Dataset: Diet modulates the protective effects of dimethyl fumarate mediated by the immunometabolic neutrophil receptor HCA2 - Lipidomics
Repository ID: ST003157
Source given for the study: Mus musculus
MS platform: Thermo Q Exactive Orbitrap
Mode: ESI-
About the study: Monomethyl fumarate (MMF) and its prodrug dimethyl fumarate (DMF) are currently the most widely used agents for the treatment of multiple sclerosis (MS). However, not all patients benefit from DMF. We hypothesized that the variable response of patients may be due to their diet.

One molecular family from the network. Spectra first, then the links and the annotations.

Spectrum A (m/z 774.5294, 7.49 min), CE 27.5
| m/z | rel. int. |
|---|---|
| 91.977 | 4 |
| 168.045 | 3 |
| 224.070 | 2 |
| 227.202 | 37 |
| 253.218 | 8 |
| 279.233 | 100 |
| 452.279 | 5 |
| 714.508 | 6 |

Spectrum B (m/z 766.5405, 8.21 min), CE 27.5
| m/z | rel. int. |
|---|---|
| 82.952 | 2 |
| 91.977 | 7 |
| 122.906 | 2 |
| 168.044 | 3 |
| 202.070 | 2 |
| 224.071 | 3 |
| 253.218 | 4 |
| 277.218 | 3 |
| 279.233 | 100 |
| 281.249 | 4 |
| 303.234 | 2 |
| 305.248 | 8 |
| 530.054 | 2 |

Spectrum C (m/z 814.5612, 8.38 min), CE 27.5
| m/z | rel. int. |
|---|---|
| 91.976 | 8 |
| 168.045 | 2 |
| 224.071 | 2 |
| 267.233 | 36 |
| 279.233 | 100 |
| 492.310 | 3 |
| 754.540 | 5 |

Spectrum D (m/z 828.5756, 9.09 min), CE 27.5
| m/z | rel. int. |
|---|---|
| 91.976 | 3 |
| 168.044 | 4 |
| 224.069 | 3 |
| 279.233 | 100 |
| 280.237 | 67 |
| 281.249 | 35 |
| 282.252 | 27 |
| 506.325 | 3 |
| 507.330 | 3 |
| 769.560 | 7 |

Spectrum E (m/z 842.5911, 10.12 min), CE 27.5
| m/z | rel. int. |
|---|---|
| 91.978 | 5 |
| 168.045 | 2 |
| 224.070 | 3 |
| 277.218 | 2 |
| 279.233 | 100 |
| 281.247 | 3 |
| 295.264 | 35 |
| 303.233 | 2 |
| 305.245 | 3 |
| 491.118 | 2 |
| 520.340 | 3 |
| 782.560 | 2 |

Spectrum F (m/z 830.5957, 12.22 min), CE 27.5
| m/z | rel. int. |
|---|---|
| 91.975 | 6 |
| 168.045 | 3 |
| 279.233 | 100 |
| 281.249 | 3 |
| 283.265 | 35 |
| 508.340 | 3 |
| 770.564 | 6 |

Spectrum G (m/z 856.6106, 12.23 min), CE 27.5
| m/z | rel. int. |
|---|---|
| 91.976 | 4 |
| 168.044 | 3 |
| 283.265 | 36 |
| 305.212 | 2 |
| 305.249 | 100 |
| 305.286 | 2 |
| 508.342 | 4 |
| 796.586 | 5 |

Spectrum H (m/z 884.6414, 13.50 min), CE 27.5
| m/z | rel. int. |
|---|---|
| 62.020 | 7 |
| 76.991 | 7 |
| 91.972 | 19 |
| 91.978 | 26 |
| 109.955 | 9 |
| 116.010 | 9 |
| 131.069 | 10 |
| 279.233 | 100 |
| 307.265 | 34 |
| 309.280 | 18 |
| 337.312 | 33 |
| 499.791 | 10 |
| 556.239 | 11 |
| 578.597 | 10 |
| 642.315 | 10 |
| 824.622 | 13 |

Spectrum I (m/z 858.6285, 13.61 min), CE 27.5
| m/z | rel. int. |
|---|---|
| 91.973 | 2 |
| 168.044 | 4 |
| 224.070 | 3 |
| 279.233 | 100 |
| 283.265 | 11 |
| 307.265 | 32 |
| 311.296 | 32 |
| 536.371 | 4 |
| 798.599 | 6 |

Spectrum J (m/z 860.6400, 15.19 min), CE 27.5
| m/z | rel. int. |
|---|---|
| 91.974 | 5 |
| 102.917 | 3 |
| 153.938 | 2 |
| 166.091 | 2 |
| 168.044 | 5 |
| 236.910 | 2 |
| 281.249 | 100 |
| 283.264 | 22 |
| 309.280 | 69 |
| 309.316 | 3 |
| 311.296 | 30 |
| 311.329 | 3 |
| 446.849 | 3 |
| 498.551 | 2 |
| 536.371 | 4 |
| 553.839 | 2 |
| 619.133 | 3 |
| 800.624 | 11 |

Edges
A to C: +40.032, +C3H4
C to F: +16.035, +CH4
F to E: +11.995, +C
F to G: +26.015, +C2H2
F to I: +28.033, +C2H4
B to E: +76.051, +C3H8O2
D to E: +14.015, +CH2
I to J: +2.012, +H2
I to H: +26.013, +C2H2

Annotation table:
A: Fragments are those of a phosphatidylcholine. Mass fits PC 14:0_18:2, C40H76NO8P, as [M+HCOO]-.
C: Fragment formulas: 279.233 C18H31O2-, 267.233 C17H31O2-. Head-group and chain ions give phosphatidylcholine: PC 17:1_18:2, C43H80NO8P, [M+HCOO]-.
F: Fragments: 283.265 C18H35O2-, 279.233 C18H31O2-. Likely formula C44H84NO8P ([M+HCOO]-, ion C45H85NO10P-). (p = 0.96)
E: Likely formula C45H84NO8P ([M+HCOO]-, ion C46H85NO10P-).
G: Fragments are those of a phosphatidylcholine. Mass fits PC 18:0_20:3, C46H86NO8P, as [M+HCOO]-. Double-bond positions are not determined.
I: Lipid PC 38:2 (C46H88NO8P, [M+HCOO]-); chains and positions are not fixed.
B: Fragment formulas: 305.248 C20H33O2-, 279.233 C18H31O2-, 253.218 C16H29O2-. Likely formula C43H78NO8P ([M-H]-, ion C43H77NO8P-). (p = 0.97)
D: Likely formula C44H82NO8P ([M+HCOO]-, ion C45H83NO10P-). Class: Glycerophospholipids.
J: Fragments: 311.296 C20H39O2-, 309.280 C20H37O2-, 283.264 C18H35O2-, 281.249 C18H33O2-. [M+HCOO]- of PC 38:1, C46H90NO8P (rule-based lipid annotation).
H: Level 3: PC 40:3 | C48H90NO8P | [M+HCOO]-.
